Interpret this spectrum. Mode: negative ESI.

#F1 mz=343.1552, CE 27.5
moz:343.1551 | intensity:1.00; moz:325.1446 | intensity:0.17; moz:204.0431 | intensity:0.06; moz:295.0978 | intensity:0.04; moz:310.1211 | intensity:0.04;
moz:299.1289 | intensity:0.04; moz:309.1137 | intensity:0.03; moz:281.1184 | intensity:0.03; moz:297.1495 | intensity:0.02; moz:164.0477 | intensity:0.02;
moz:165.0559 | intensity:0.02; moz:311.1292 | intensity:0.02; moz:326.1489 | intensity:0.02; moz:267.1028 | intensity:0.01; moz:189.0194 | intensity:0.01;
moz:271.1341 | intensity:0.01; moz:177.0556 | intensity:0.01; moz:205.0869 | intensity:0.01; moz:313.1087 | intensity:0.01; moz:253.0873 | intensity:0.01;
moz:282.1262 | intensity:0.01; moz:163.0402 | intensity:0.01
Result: Assigned ions: 325.1446 C20H21O4-, 309.1137 C19H17O4-, 299.1289 C18H19O4-, 295.0978 C18H15O4-. The ion is C20H23O5-.

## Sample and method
Species named by the depositors: Scutellaria barbata
Mass spectrometer: Q Exactive
Study: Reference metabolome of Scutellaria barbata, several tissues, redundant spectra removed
